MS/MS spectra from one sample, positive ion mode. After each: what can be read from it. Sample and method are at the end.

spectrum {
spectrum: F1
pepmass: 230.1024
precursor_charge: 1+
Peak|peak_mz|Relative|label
1|55.0549|4|C4H7+
2|59.0499|2|
3|70.0659|2|
4|72.0814|11|C4H10N+
5|84.9603|2|
6|85.0289|2|
7|101.0600|3|
8|130.0502|4|C5H8NO3+
9|184.0969|100|C9H14NO3+ loss of CH2O2
10|230.1023|42|precursor
}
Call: Ion formula C10H16NO5+; adduct and structure open. Class: Carboxylic acids and derivatives. Eluted at 80 s.

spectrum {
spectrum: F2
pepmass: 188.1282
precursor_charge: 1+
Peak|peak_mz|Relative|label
1|83.0860|9|C6H11+
2|84.0449|5|C4H6NO+
3|84.0813|9|C5H10N+
4|112.0760|49|C6H10NO+ loss of C3H8O2
5|113.0601|4|
6|130.0864|100|C6H12NO2+ loss of C3H6O
7|170.1176|7|C9H16NO2+ loss of H2O
8|188.1284|11|precursor
}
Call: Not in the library, but it fragments like 1-Acetylpiperidine-4-carboxylic acid (CC(=O)N1CCC(C(=O)O)CC1) offset by +16.0313 = +CH4. Likely C9H17NO3, observed as [M+H]+. The scaffold is a hypothesis. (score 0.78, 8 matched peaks). Eluted at 87 s.

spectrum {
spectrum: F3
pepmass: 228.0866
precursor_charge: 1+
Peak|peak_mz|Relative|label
1|55.0550|11|C4H7+
2|72.0814|100|C4H10N+
3|84.0448|9|C4H6NO+
4|100.0395|20|C4H6NO2+
5|128.0344|44|C5H6NO3+
6|136.0758|17|C8H10NO+ loss of C2H4O4
7|154.0862|41|C8H12NO2+ loss of C2H2O3
8|182.0812|68|C9H12NO3+ loss of CH2O2
9|200.0919|60|C9H14NO4+ loss of CO
10|228.0856|49|precursor
}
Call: Ion formula C10H14NO5+; adduct and structure open. Class: Carboxylic acids and derivatives. Eluted at 123 s.

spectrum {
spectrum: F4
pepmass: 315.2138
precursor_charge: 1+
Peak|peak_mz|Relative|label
1|70.0657|13|C4H8N+
2|86.0969|28|C5H12N+
3|112.0872|13|C5H10N3+
4|114.0915|10|C6H12NO+
5|115.0868|16|C5H11N2O+
6|140.0818|10|C6H10N3O+
7|185.1035|13|C7H13N4O2+
8|238.1559|8|C12H20N3O2+ loss of CH7N3O
9|253.1651|7|
10|315.2143|100|precursor
}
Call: C13H27N6O3+; most likely C13H26N6O3 as [M+H]+. No structure assigned. Class: Carboxylic acids and derivatives. Eluted at 126 s.

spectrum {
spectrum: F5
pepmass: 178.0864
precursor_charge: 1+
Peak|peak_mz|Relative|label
1|58.0659|4|C3H8N+
2|83.0860|5|
3|88.0220|5|
4|97.1016|5|
5|119.0494|9|C8H7O+ loss of C2H5NO
6|136.0757|9|C8H10NO+ loss of C2H2O
7|146.0600|4|C9H8NO+ loss of CH4O
8|149.9850|3|
9|160.0753|6|C10H10NO+ loss of H2O
10|178.0861|100|precursor
}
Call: Ion formula C10H12NO2+; adduct and structure open. Eluted at 139 s.

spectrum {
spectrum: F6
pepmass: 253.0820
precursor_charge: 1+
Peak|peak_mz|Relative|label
1|95.0859|3|
2|109.1016|2|
3|123.0555|25|C6H7N2O+
4|124.0395|3|
5|165.0660|100|C8H9N2O2+ loss of C3H4O3
6|253.0815|10|precursor
}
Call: Ion formula C11H13N2O5+; adduct and structure open. Eluted at 175 s.

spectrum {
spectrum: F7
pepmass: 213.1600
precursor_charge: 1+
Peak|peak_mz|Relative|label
1|88.0761|3|
2|99.0444|11|C5H7O2+
3|107.0859|2|
4|115.1233|99|C6H15N2+ loss of C5H6O2
5|213.1599|100|precursor
}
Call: Ion formula C11H21N2O2+; adduct and structure open. Eluted at 191 s.

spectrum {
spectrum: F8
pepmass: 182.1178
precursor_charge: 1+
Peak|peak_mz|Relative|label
1|95.0860|7|C7H11+ loss of C3H5NO2
2|108.0447|6|C6H6NO+ loss of C4H10O
3|109.1015|18|C8H13+ loss of C2H3NO2
4|121.1014|16|C9H13+ loss of CH3NO2
5|137.0962|53|C9H13O+ loss of CH3NO
6|139.1117|7|C9H15O+ loss of HNCO
7|154.1227|6|C9H16NO+ loss of CO
8|164.1070|39|C10H14NO+ loss of H2O
9|176.9807|14|
10|182.1176|100|precursor
}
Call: Ion formula C10H16NO2+; adduct and structure open. Eluted at 200 s.

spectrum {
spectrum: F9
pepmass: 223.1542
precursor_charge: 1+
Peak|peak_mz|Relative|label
1|59.0499|100|C3H7O+
2|103.0757|43|C5H11O2+
3|147.1016|13|C7H15O3+ loss of C3H8O2
4|176.1437|4|
5|176.9807|21|
6|194.1540|12|
7|194.9912|12|
8|199.9966|34|
9|205.1702|6|
10|206.1540|26|
}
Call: C10H23O5+; most likely C10H22O5 as [M+H]+. No structure assigned. Class: Organooxygen compounds. Eluted at 213 s.
Ranked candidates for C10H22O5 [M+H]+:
- 0.15 Tetraglyme, COCCOCCOCCOCCOC
- 0.85 not listed

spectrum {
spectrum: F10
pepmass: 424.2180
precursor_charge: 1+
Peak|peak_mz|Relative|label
1|86.0969|5|C5H12N+
2|97.1017|4|C7H13+
3|107.0861|6|C8H11+
4|125.0964|11|C8H13O+
5|135.0806|10|C9H11O+
6|142.1226|8|C8H16NO+
7|153.0910|10|C9H13O2+
8|170.1176|100|C9H16NO2+
9|189.1124|13|C9H17O4+
10|244.1544|100|C12H22NO4+
}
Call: Ion formula C18H34NO10+; adduct and structure open. Class: Fatty Acyls. Eluted at 218 s.

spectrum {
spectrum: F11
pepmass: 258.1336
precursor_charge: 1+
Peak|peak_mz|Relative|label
1|69.0705|28|C5H9+
2|87.0445|4|C4H7O2+
3|87.0809|5|C5H11O+
4|97.0652|8|C6H9O+
5|130.0500|6|C5H8NO3+
6|142.0500|35|C6H8NO3+
7|169.0860|42|C9H13O3+ loss of C3H7NO2
8|198.1126|96|C10H16NO3+ loss of C2H4O2
9|234.9556|6|
10|258.1339|100|precursor
}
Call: Ion formula C12H20NO5+; adduct and structure open. Class: Carboxylic acids and derivatives. Eluted at 230 s.

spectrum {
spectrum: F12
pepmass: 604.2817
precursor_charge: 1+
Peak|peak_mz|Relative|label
1|91.0391|4|C3H7O3+
2|125.0964|11|C8H13O+
3|189.1123|24|C9H17O4+
4|190.9479|5|
5|227.1277|63|C12H19O4+
6|245.1384|100|C12H21O5+
7|263.1491|6|C12H23O6+
8|340.2849|5|C20H38NO3+
9|466.9802|5|
10|521.0441|4|
}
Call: C24H46NO16+; most likely C24H42O16 as [M+NH4]+. No structure assigned. Eluted at 248 s.

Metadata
Source given for the study: environmental samples
Material: algae extract
Extract: PPL solid-phase extraction
Method: laboratory 7
Study: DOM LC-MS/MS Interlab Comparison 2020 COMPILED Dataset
